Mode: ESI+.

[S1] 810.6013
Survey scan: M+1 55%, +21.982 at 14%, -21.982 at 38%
86.0969 = 91 [C5H12N+]
124.9999 = 34
146.9817 = 27
184.0733 = 1000 [C5H15NO4P+]
627.5916 = 68 [C39H79O5+ loss of C7H6NO3P]
751.5842 = 39
-> Likely formula C46H84NO8P ([M+H]+, ion C46H85NO8P+). Class: Glycerophospholipids. Observed at 704 s.

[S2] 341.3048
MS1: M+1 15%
57.0341 = 122 [C3H5O+]
57.0706 = 399 [C4H9+]
71.0861 = 348 [C5H11+]
81.0705 = 108 [C6H9+]
83.0861 = 100 [C6H11+]
85.1017 = 247 [C6H13+]
95.0860 = 148 [C7H11+]
97.1017 = 111 [C7H13+]
285.2780 = 80
341.3051 = 1000 [precursor]
-> [M+H-H2O]+ of MG 18:0, C21H42O4. Observed at 706 s.

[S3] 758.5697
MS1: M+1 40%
57.0705 = 21
86.0970 = 71 [C5H12N+]
125.0003 = 30
184.0736 = 1000 [C5H15NO4P+]
-> Level 3: PC 34:2 | C42H80NO8P | [M+H]+. Only the total of carbons and double bonds is known. Observed at 708 s.

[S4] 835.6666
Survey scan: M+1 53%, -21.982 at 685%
60.9952 = 24
71.0736 = 21
86.0969 = 252 [C5H12N+]
146.9816 = 192
184.0734 = 140
612.6052 = 34
652.6008 = 1000 [C42H79NNaO2+ loss of C5H14NO4P]
776.5936 = 477 [C44H84NNaO6P+ loss of C3H9N]
835.6677 = 137 [precursor]
-> [M+Na]+ of SM 42:2;O2, C47H93N2O6P. Observed at 714 s.

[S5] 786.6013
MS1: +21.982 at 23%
86.0971 = 58 [C5H12N+]
125.0000 = 26
184.0733 = 1000 [C5H15NO4P+]
-> PC 36:2, C44H84NO8P, [M+H]+; phosphatidylcholine by its class-specific fragments. Observed at 714 s.

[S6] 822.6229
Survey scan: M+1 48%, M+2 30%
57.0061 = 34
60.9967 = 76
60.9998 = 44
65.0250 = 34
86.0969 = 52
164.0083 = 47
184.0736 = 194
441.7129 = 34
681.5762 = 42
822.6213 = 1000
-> Unknown. Observed at 717 s.

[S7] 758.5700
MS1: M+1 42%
86.0969 = 63 [C5H12N+]
125.0000 = 25
184.0733 = 1000 [C5H15NO4P+]
214.8214 = 47
-> Level 3: PC 34:2 | C42H80NO8P | [M+H]+. Observed at 719 s.

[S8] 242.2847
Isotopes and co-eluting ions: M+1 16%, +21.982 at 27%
142.1592 = 30 [C9H20N+ loss of C7H16]
184.2064 = 7 [C12H26N+ loss of C4H10]
186.2220 = 21 [C12H28N+ loss of C4H8]
214.9117 = 13
242.2845 = 1000 [precursor]
-> [M]+ of C16H36N: Tetrabutylammonium, CCCC[N+](CCCC)(CCCC)CCCC, or an isomer much like it. Observed at 722 s.
Structure candidates for C16H36N [M]+, most likely first: Tetrabutylammonium, CCCC[N+](CCCC)(CCCC)CCCC, p=0.42 | none of these, p=0.58

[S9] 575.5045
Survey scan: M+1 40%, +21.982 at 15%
57.0707 = 441 [C4H9+]
67.0550 = 466 [C5H7+]
69.0706 = 303 [C5H9+]
71.0863 = 427 [C5H11+]
81.0706 = 707 [C6H9+]
83.0862 = 328 [C6H11+]
85.1019 = 308 [C6H13+]
95.0861 = 768 [C7H11+]
109.1017 = 450 [C8H13+]
575.5039 = 1000 [precursor]
-> Likely formula C37H68O5 ([M+H-H2O]+, ion C37H67O4+). Observed at 722 s.

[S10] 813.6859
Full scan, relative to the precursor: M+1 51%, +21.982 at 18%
86.0970 = 80 [C5H12N+]
125.0000 = 34
184.0737 = 1000 [C5H15NO4P+]
-> Level 3: SM 42:2;O2 | C47H93N2O6P | [M+H]+. Only the total of carbons and double bonds is known. Observed at 724 s.

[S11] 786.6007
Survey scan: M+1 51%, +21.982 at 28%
86.0969 = 67 [C5H12N+]
124.9997 = 27
184.0733 = 1000 [C5H15NO4P+]
-> [M+H]+ of PC 36:2, C44H84NO8P (rule-based lipid annotation). Observed at 726 s.

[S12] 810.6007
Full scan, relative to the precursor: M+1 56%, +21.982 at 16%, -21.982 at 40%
71.0861 = 24
86.0969 = 110 [C5H12N+]
125.0000 = 26
146.9821 = 33
184.0734 = 1000 [C5H15NO4P+]
627.5902 = 81
751.5801 = 45
-> Likely formula C46H84NO8P ([M+H]+, ion C46H85NO8P+). Observed at 728 s.

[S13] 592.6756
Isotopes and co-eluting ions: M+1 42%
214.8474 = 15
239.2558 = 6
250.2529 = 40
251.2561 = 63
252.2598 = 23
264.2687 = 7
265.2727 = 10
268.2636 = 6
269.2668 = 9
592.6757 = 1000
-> Not annotated. Observed at 728 s.

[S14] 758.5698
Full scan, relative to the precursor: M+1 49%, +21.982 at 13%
86.0969 = 62 [C5H12N+]
124.9999 = 25
184.0733 = 1000 [C5H15NO4P+]
214.8105 = 36
214.8341 = 25
339.2892 = 27
367.3207 = 71 [C23H43O3+]
-> [M+H]+ of PC 34:2, C42H80NO8P (rule-based lipid annotation). Only the total of carbons and double bonds is known. Observed at 732 s.

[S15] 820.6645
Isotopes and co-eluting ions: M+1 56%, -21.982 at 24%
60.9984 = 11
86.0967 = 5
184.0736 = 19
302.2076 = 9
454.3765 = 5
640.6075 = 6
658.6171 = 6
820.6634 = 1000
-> No annotation. Observed at 732 s.

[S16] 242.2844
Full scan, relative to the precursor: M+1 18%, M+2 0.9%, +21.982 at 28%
142.1590 = 30 [C9H20N+ loss of C7H16]
184.2059 = 8 [C12H26N+ loss of C4H10]
186.2215 = 23 [C12H28N+ loss of C4H8]
214.8970 = 9
242.2842 = 1000 [precursor]
-> Ion formula C16H36N+; adduct and structure open. Observed at 734 s.

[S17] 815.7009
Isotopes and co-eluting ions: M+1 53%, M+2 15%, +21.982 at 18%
86.0970 = 74 [C5H12N+]
124.9998 = 35
184.0733 = 1000 [C5H15NO4P+]
214.7747 = 26
214.7977 = 21
-> Lipid: SM 42:1;O2 (C47H95N2O6P, [M+H]+). Only the total of carbons and double bonds is known. Observed at 736 s.

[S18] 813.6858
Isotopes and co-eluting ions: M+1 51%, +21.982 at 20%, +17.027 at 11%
86.0969 = 65 [C5H12N+]
124.9999 = 33
184.0733 = 1000 [C5H15NO4P+]
-> SM 42:2;O2, C47H93N2O6P, [M+H]+; sphingomyelin by its class-specific fragments. Observed at 736 s.

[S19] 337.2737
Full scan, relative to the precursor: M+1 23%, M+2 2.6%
55.0549 = 170 [C4H7+]
57.0342 = 158 [C3H5O+]
67.0548 = 336 [C5H7+]
69.0705 = 295 [C5H9+]
81.0704 = 486 [C6H9+]
83.0861 = 251 [C6H11+]
95.0859 = 485 [C7H11+]
97.1016 = 149 [C7H13+]
109.1015 = 285 [C8H13+]
337.2737 = 1000 [precursor]
-> Ion formula C21H37O3+; adduct and structure open. Observed at 737 s.

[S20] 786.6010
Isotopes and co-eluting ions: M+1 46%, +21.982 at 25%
86.0969 = 70 [C5H12N+]
124.9998 = 28
184.0733 = 1000 [C5H15NO4P+]
-> phosphatidylcholine; PC 36:2; C44H84NO8P; [M+H]+. Observed at 738 s.

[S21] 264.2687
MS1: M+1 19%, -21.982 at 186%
82.0656 = 42 [C5H8N+ loss of C13H26]
93.0701 = 6 [C7H9+ loss of C11H25N]
96.0811 = 6 [C6H10N+ loss of C12H24]
264.2684 = 1000 [precursor]
-> Ion formula C18H34N+; adduct and structure open. May be an in-source fragment. Observed at 739 s.

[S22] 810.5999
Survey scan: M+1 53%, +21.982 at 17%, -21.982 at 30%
86.0969 = 103 [C5H12N+]
125.0001 = 40 [C2H6O4P+]
184.0733 = 1000 [C5H15NO4P+]
214.8291 = 38
264.2683 = 22
627.5865 = 24
-> PC 38:4, C46H84NO8P, [M+H]+; phosphatidylcholine by its class-specific fragments. Observed at 740 s.

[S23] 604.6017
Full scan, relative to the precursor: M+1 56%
67.0550 = 48 [C5H7+]
81.0703 = 63 [C6H9+]
83.0863 = 42 [C6H11+]
95.0860 = 68 [C7H11+]
214.7986 = 52
250.2527 = 156 [C17H32N+]
252.2687 = 99 [C17H34N+]
264.2686 = 1000 [C18H34N+]
282.2793 = 155 [C18H36NO+]
586.5934 = 76 [C40H76NO+ loss of H2O]
-> Cer 18:1;O2/22:0, C40H79NO3, [M+H-H2O]+; ceramide by its class-specific fragments. Double-bond positions are not determined. Observed at 740 s.

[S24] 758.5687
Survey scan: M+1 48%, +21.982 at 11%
86.0969 = 71 [C5H12N+]
125.0000 = 28
184.0734 = 1000 [C5H15NO4P+]
-> Lipid: PC 34:2 (C42H80NO8P, [M+H]+). Observed at 744 s.

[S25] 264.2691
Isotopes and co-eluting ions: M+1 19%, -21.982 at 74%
60.9982 = 5
82.0658 = 36 [C5H8N+ loss of C13H26]
96.0814 = 6 [C6H10N+ loss of C12H24]
264.2690 = 1000 [precursor]
-> Ion formula C18H34N+; adduct and structure open. Observed at 750 s.

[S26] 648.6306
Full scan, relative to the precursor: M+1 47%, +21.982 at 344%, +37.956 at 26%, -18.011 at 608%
60.0452 = 139 [C2H6NO+]
178.8451 = 81
250.2544 = 110 [C17H32N+]
252.2693 = 97 [C17H34N+]
262.2532 = 1000 [C18H32N+]
264.2692 = 989 [C18H34N+]
280.2643 = 175 [C18H34NO+]
282.2795 = 166 [C18H36NO+]
302.2094 = 86
648.6246 = 216 [precursor]
-> Level 3: Cer 42:2;O2 | C42H81NO3 | [M+H]+. Observed at 750 s.

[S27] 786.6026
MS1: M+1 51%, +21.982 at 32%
86.0971 = 69 [C5H12N+]
125.0003 = 29
184.0736 = 1000 [C5H15NO4P+]
-> PC 36:2, C44H84NO8P, [M+H]+; phosphatidylcholine by its class-specific fragments. Observed at 751 s.

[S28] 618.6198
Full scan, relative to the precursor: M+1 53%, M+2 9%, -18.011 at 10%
215.1101 = 36
215.1349 = 27
250.2536 = 90 [C17H32N+]
252.2692 = 97 [C17H34N+]
264.2690 = 1000 [C18H34N+]
282.2794 = 153 [C18H36NO+]
354.3746 = 22
600.6098 = 23
618.6188 = 31 [precursor]
-> Level 3: Cer 18:1;O2/23:0 | C41H81NO3 | [M+H-H2O]+. Observed at 755 s.

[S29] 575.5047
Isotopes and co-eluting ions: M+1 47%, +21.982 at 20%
57.0706 = 472 [C4H9+]
67.0550 = 454 [C5H7+]
71.0863 = 410 [C5H11+]
81.0705 = 667 [C6H9+]
83.0862 = 368 [C6H11+]
85.1019 = 287 [C6H13+]
95.0861 = 764 [C7H11+]
109.1016 = 428 [C8H13+]
123.1170 = 268 [C9H15+]
575.5040 = 1000 [precursor]
-> Ion formula C37H67O4+; adduct and structure open. Observed at 755 s.

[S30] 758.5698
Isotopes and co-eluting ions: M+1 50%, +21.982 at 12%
86.0970 = 73 [C5H12N+]
125.0002 = 27
184.0733 = 1000 [C5H15NO4P+]
214.7643 = 43
-> phosphatidylcholine; PC 34:2; C42H80NO8P; [M+H]+. Observed at 756 s.

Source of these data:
Sample origin: Mus musculus
MS platform: Thermo Q Exactive HF-X Orbitrap
Method: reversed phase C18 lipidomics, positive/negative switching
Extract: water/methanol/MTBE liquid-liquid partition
Strain: C57BL/6J
Material: liver
Genotype: wild type
This injection: experimental factor(s): p53 +/+
Project: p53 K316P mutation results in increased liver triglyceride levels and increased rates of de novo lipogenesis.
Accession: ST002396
